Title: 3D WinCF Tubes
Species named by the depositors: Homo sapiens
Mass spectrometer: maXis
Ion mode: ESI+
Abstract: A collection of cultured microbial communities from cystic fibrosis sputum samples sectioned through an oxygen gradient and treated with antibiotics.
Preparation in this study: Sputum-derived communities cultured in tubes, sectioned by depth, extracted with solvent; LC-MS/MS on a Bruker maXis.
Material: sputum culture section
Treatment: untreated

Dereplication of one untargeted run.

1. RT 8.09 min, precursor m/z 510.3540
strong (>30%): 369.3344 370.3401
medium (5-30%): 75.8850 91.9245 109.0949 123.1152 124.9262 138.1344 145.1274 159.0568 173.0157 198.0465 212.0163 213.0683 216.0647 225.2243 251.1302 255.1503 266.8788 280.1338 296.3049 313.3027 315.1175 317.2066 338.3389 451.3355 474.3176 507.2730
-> LPE 20:0, C25H52NO7P, [M+H]+; lysophosphatidylethanolamine by its class-specific fragments.
Fragment ions: 123.1152 C9H15+; 338.3389 C22H44NO+; 369.3344 C23H45O3+

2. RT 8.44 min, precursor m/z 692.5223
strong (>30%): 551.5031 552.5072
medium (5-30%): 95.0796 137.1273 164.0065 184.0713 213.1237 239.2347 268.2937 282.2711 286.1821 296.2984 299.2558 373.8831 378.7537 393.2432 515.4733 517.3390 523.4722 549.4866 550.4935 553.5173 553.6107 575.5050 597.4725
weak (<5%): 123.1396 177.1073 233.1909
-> Ion formula C37H75NO8P+; adduct and structure open. Likely class: Glycerophospholipids.
Fragment ions: 213.1237 C8H22O4P+; 233.1909 C16H25O+; 239.2347 C16H31O+; 299.2558 C18H35O3+; 523.4722 C33H63O4+; 549.4866 C35H65O4+; 550.4935 C31H69NO4P+; 551.5031 C35H67O4+; 553.5173 C35H69O4+

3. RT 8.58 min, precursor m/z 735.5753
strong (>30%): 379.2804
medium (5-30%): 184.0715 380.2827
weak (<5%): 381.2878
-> Ion formula C42H80NaO8+; adduct and structure open. Likely class: Glycerolipids.

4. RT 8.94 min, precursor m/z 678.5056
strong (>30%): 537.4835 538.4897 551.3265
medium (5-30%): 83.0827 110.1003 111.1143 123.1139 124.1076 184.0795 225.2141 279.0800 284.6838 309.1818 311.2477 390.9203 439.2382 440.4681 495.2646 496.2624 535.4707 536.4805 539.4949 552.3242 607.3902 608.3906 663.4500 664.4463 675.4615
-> Level 3: PE 31:0 | C36H72NO8P | [M+H]+.
Fragment ions: 535.4707 C34H63O4+; 536.4805 C30H67NO4P+; 537.4835 C34H65O4+

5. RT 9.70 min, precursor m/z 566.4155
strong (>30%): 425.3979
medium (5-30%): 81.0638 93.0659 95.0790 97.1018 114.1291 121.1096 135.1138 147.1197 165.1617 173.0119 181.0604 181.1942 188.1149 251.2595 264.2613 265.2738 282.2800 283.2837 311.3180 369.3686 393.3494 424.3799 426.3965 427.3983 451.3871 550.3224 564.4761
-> Lipid: LPE 24:0 (C29H60NO7P, [M+H]+). The spectrum gives chain length, not branching or attachment site.
Fragment ions: 97.1018 C7H13+; 181.0604 C6H14O4P+; 181.1942 C13H25+; 282.2800 C18H36NO+; 369.3686 C24H49O2+; 393.3494 C22H50O3P+; 424.3799 C26H50NO3+; 425.3979 C27H53O3+; 451.3871 C25H56O4P+

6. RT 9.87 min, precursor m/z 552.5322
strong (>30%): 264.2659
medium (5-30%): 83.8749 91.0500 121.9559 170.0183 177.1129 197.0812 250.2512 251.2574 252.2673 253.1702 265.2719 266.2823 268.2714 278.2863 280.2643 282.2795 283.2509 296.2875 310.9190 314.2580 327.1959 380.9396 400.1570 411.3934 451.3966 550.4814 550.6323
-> Head-group and chain ions give ceramide: Cer 18:1;O2/17:0, C35H69NO3, [M+H]+.
Fragment ions: 250.2512 C17H32N+; 252.2673 C17H34N+; 264.2659 C18H34N+; 266.2823 C18H36N+; 280.2643 C18H34NO+; 282.2795 C18H36NO+

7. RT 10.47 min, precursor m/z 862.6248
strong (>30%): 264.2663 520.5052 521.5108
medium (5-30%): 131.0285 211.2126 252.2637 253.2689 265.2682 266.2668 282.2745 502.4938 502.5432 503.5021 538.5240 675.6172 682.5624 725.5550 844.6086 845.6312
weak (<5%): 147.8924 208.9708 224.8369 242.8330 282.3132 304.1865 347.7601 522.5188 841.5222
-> [M+H]+ of C46H87NO13. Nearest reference: Hex2Cer 18:1;O2/16:0; the fit is partial. Double-bond positions are not determined. Compound class: dihexosylceramide.
Fragment ions: 264.2663 C18H34N+; 502.4938 C34H64NO+; 520.5052 C34H66NO2+; 522.5188 C34H68NO2+; 682.5624 C40H76NO7+

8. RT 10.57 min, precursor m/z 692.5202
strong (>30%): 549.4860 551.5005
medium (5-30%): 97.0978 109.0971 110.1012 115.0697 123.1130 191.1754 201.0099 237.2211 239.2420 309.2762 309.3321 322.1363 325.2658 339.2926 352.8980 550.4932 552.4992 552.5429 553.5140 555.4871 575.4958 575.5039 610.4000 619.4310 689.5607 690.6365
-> [M+H]+ of PE 32:0, C37H74NO8P (rule-based lipid annotation). Sum composition; the individual chains are not resolved.
Fragment ions: 237.2211 C16H29O+; 309.2762 C20H37O2+; 549.4860 C35H65O4+; 550.4932 C31H69NO4P+; 551.5005 C35H67O4+; 552.4992 C34H66NO4+; 553.5140 C35H69O4+; 555.4871 C34H68O3P+; 619.4310 C33H64O8P+ loss of C4H11N

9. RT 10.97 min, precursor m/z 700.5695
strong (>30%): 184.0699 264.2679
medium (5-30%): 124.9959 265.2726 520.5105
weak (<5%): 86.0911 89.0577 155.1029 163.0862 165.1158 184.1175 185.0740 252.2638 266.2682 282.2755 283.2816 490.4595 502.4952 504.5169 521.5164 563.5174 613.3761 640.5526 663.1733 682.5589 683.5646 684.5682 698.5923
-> [M+H]+ of HexCer 18:1;O2/16:0, C40H77NO8 (rule-based lipid annotation). Double-bond positions are not determined.
Fragment ions: 264.2679 C18H34N+; 502.4952 C34H64NO+; 520.5105 C34H66NO2+

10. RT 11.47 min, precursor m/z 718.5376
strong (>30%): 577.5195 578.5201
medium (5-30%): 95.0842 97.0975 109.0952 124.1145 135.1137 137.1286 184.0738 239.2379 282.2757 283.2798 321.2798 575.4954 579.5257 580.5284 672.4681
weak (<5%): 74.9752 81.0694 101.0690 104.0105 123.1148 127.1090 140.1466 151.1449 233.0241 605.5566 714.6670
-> Ion formula C39H77NO8P+; adduct and structure open. Likely class: Glycerophospholipids.
Fragment ions: 81.0694 C6H9+; 95.0842 C7H11+; 239.2379 C16H31O+; 282.2757 C18H36NO+; 321.2798 C21H37O2+; 577.5195 C37H69O4+; 578.5201 C33H73NO4P+; 580.5284 C36H70NO4+

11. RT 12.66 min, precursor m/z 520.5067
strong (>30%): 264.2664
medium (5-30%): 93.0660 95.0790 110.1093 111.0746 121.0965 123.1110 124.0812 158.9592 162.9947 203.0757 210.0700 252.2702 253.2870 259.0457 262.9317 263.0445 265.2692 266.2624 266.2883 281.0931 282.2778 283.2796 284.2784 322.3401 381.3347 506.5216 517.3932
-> Level 3: Cer 18:1;O2/16:0 | C34H67NO3 | [M+H-H2O]+.
Fragment ions: 253.2870 C18H37+; 264.2664 C18H34N+; 282.2778 C18H36NO+
